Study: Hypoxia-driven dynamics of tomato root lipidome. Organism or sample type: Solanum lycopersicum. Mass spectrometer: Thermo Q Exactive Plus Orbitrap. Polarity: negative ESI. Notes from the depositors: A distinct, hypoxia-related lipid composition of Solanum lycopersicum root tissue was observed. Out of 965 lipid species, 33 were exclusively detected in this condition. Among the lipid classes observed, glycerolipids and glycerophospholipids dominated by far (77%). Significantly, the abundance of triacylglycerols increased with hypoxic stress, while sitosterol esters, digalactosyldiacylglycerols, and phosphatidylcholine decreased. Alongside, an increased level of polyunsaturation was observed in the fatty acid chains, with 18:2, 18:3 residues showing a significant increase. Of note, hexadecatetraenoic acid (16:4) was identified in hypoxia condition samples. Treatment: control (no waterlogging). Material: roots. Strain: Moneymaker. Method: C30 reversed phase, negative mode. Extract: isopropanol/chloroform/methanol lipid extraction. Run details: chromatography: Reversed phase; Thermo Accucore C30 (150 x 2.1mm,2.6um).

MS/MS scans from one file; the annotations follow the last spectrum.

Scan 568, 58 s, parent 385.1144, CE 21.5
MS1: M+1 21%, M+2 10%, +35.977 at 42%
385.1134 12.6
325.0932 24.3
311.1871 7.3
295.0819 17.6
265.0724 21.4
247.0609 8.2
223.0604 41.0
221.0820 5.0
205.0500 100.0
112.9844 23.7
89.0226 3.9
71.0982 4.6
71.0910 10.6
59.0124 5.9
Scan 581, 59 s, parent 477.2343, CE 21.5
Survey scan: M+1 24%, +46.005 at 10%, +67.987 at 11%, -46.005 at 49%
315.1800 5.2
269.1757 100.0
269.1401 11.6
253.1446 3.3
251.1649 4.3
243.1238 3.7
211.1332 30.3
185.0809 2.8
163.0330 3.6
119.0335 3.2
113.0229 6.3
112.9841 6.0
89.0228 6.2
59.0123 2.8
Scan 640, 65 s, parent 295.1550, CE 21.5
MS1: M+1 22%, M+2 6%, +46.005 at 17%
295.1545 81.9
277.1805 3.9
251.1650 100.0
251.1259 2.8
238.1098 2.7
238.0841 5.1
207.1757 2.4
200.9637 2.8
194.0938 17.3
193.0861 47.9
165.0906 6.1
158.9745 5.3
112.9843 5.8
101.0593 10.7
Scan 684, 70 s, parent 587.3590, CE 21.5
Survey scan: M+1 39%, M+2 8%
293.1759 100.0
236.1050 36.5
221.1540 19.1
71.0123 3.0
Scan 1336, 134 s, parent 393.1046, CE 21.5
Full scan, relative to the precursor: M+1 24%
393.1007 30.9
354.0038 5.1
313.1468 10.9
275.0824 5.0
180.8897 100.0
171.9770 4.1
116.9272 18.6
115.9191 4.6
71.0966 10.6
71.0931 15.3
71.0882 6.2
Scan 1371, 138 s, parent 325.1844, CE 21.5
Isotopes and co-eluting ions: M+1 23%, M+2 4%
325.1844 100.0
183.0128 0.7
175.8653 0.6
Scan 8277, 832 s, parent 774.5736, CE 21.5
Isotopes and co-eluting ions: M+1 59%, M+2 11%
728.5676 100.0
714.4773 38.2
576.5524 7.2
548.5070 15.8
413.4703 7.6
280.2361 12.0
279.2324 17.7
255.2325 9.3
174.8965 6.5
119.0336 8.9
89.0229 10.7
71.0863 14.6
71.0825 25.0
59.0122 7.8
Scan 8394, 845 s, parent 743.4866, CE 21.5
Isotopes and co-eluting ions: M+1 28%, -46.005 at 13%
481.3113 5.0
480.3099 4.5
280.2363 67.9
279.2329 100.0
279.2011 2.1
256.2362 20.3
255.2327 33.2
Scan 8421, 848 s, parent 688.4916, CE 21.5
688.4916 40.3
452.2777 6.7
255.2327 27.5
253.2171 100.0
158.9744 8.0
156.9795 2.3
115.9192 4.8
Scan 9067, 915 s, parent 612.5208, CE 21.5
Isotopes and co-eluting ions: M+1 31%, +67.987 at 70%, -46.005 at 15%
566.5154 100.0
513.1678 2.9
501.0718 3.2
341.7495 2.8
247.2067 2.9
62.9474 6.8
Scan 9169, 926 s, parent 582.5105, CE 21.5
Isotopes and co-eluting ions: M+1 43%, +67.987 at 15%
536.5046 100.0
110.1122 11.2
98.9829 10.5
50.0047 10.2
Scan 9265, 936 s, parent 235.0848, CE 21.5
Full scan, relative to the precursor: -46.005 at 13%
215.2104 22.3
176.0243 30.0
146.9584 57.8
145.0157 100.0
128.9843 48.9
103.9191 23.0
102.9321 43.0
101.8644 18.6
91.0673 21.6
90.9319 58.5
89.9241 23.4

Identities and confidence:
568 (385.1144): The ion is C17H21O10-. Class: Cinnamic acids and derivatives.
Annotated peaks: 205.0500 C11H9O4-; 221.0820 C12H13O4-; 223.0604 C11H11O5-; 247.0609 C13H11O5-; 265.0724 C13H13O6-; 295.0819 C14H15O7- loss of C3H6O3; 325.0932 C15H17O8- loss of C2H4O2; 385.1134 C17H21O10- precursor
581 (477.2343): The ion is C22H37O11-.
Annotated peaks: 211.1332 C12H19O3-; 251.1649 C15H23O3-; 269.1401 C14H21O5-; 269.1757 C15H25O4-
640 (295.1550): Likely formula C16H24O5 ([M-H]-, ion C16H23O5-).
Annotated peaks: 193.0861 C11H13O3-; 194.0938 C11H14O3-•; 251.1650 C15H23O3- loss of CO2; 295.1545 C16H23O5- precursor
Ranked candidates for C16H24O5 [M-H]-: 7% CC(C)C1OC(=O)C2C1C1CCC2(OC(=O)C(C)(C)C)O1; 5% CC(C)CCC(=O)C1(O)CC(=O)C(C(=O)CC(C)C)=C1O; 4% CC1=C(O)C(O)(CC(C)C)C(=O)C(C(=O)CC(C)C)=C1O (in silico); 3% CC(C)CCC1=C(O)C(O)C(=O)C(C(=O)CC(C)C)=C1O; 81% not listed
684 (587.3590): Best ion formula, uncertain: C34H51O8-.
Annotated peaks: 221.1540 C14H21O2-; 236.1050 C13H16O4-•; 293.1759 C17H25O4-
1336 (393.1046): Unknown.
1371 (325.1844): Likely formula C18H30O3S ([M-H]-, ion C18H29O3S-).
Annotated peaks: 183.0128 C8H7O3S-; 325.1844 C18H29O3S- precursor
Ranked candidates for C18H30O3S [M-H]-: 16% 4-dodecan-3-ylbenzenesulfonic acid, CCCCCCCCCC(CC)c1ccc(S(=O)(=O)O)cc1; 10% Dodecylbenzenesulfonic acid, CCCCCCCCCCCCc1ccc(S(=O)(=O)O)cc1; 8% 2-dodecylbenzenesulfonic acid, CCCCCCCCCCCCc1ccccc1S(=O)(=O)O; 6% 4-dodecan-5-ylbenzenesulfonic acid, CCCCCCCC(CCCC)c1ccc(S(=O)(=O)O)cc1; 5% 4-dodecan-6-ylbenzenesulfonic acid, CCCCCCC(CCCCC)c1ccc(S(=O)(=O)O)cc1; 55% not listed
8277 (774.5736): The ion is C42H80NO11-.
Annotated peaks: 71.0863 C5H11-; 255.2325 C16H31O2-; 279.2324 C18H31O2-; 576.5524 C41H70N-; 728.5676 C41H78NO9- loss of CH2O2
8394 (743.4866): The ion is C40H72O10P-. Class: Glycerophospholipids.
Annotated peaks: 255.2327 C16H31O2-; 279.2329 C18H31O2-
8421 (688.4916): Lipid: PE 16:0_16:1 (C37H72NO8P, [M-H]-).
Annotated peaks: 253.2171 C16H29O2-; 255.2327 C16H31O2-; 452.2777 C21H43NO7P-; 688.4916 C37H71NO8P- precursor
9067 (612.5208): The ion is C36H70NO6-.
Annotated peaks: 566.5154 C35H68NO4- loss of CH2O2
9169 (582.5105): The ion is C35H68NO5-. Class: Sphingolipids.
Annotated peaks: 536.5046 C34H66NO3- loss of CH2O2
9265 (235.0848): No annotation.
